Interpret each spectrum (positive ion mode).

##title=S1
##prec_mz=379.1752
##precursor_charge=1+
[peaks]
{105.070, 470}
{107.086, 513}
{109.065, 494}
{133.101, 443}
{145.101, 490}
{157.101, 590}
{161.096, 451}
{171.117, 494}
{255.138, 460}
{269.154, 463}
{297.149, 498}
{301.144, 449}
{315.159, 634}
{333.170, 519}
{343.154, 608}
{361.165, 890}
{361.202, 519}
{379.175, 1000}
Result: Ion formula C20H27O7+; adduct and structure open. RT 6.8 min.
Annotated peaks: 379.175: precursor; 361.165: C20H25O6+ (loss of H2O); 343.154: C20H23O5+ (loss of 2 H2O); 333.170: C19H25O5+ (loss of CH2O2); 315.159: C19H23O4+ (loss of CH2O2 + H2O); 301.144: C18H21O4+ (loss of C2H6O3); 297.149: C19H21O3+ (loss of CH6O4); 269.154: C18H21O2+ (loss of C2H6O5); 255.138: C17H19O2+ (loss of C3H8O5); 171.117: C13H15+; 161.096: C11H13O+; 157.101: C12H13+; 145.101: C11H13+; 133.101: C10H13+; 109.065: C7H9O+; 107.086: C8H11+; 105.070: C8H9+

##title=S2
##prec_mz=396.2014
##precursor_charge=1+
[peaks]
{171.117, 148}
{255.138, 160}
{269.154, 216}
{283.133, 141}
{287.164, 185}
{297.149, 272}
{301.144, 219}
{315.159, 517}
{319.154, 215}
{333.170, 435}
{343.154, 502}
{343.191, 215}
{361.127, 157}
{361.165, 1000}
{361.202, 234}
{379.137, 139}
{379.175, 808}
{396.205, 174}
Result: Likely formula C20H26O7 ([M+NH4]+, ion C20H30NO7+). RT 6.8 min.
Annotated peaks: 396.205: precursor; 379.175: C20H27O7+ (loss of NH3); 361.165: C20H25O6+ (loss of H2O + NH3); 343.154: C20H23O5+ (loss of 2 H2O + NH3); 333.170: C19H25O5+ (loss of CH5NO2); 319.154: C18H23O5+ (loss of C2H7NO2); 315.159: C19H23O4+ (loss of CH7NO3); 301.144: C18H21O4+ (loss of C2H9NO3); 297.149: C19H21O3+ (loss of CH9NO4); 287.164: C18H23O3+ (loss of C2H7NO4); 283.133: C18H19O3+ (loss of C2H11NO4); 269.154: C18H21O2+ (loss of C2H9NO5); 255.138: C17H19O2+ (loss of C3H11NO5); 171.117: C13H15+

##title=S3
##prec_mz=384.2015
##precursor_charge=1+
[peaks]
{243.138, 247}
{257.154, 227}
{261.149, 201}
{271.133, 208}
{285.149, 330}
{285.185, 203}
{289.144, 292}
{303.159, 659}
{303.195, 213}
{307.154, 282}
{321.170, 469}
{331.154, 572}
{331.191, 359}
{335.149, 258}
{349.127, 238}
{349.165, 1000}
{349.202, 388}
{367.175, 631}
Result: Likely formula C19H26O7 ([M+NH4]+, ion C19H30NO7+). RT 6.8 min.
Annotated peaks: 367.175: C19H27O7+ (loss of NH3); 349.165: C19H25O6+ (loss of H2O + NH3); 335.149: C18H23O6+ (loss of CH7NO); 331.154: C19H23O5+ (loss of 2 H2O + NH3); 321.170: C18H25O5+ (loss of CH5NO2); 307.154: C17H23O5+ (loss of C2H7NO2); 303.159: C18H23O4+ (loss of CH7NO3); 289.144: C17H21O4+ (loss of C2H9NO3); 285.149: C18H21O3+ (loss of CH9NO4); 271.133: C17H19O3+ (loss of C2H11NO4); 261.149: C16H21O3+ (loss of C3H9NO4); 257.154: C17H21O2+ (loss of C2H9NO5); 243.138: C16H19O2+ (loss of C3H11NO5)

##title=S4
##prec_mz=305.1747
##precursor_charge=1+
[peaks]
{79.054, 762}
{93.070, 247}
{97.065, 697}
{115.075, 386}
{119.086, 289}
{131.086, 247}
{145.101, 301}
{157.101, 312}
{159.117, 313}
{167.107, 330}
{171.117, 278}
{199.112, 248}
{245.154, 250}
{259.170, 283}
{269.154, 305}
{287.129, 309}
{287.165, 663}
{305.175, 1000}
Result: Ion formula C18H25O4+; adduct and structure open. RT 6.8 min.
Annotated peaks: 305.175: precursor; 287.165: C18H23O3+ (loss of H2O); 269.154: C18H21O2+ (loss of 2 H2O); 259.170: C17H23O2+ (loss of CH2O2); 245.154: C16H21O2+ (loss of C2H4O2); 199.112: C14H15O+ (loss of C4H10O3); 171.117: C13H15+ (loss of C5H10O4); 167.107: C10H15O2+ (loss of C8H10O2); 159.117: C12H15+ (loss of C6H10O4); 157.101: C12H13+ (loss of C6H12O4); 145.101: C11H13+ (loss of C7H12O4); 131.086: C10H11+ (loss of C8H14O4); 119.086: C9H11+ (loss of C9H14O4); 115.075: C6H11O2+ (loss of C12H14O2); 97.065: C6H9O+; 93.070: C7H9+; 79.054: C6H7+

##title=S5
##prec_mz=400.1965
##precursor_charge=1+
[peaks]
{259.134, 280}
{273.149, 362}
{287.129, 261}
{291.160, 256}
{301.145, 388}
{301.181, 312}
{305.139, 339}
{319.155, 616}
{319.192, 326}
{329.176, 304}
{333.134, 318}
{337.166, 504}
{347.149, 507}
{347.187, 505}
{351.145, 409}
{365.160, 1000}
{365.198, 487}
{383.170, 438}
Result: Likely formula C19H26O8 ([M+NH4]+, ion C19H30NO8+). RT 6.8 min.
Annotated peaks: 383.170: C19H27O8+ (loss of NH3); 365.160: C19H25O7+ (loss of H2O + NH3); 351.145: C18H23O7+ (loss of CH7NO); 347.149: C19H23O6+ (loss of 2 H2O + NH3); 337.166: C18H25O6+ (loss of CH5NO2); 333.134: C18H21O6+ (loss of CH9NO2); 319.155: C18H23O5+ (loss of CH7NO3); 305.139: C17H21O5+ (loss of C2H9NO3); 301.145: C18H21O4+ (loss of CH9NO4); 291.160: C17H23O4+ (loss of C2H7NO4); 273.149: C17H21O3+ (loss of C2H9NO5); 259.134: C16H19O3+ (loss of C3H11NO5)

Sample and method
Source given for the study: environmental samples
MS platform: Q Exactive
Study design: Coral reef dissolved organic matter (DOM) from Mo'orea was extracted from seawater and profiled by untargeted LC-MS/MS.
Method: Q Exactive LC-MS/MS, PPL extract
Setting: coral reef, Mo'orea
Material: seawater DOM (PPL extract)
Title: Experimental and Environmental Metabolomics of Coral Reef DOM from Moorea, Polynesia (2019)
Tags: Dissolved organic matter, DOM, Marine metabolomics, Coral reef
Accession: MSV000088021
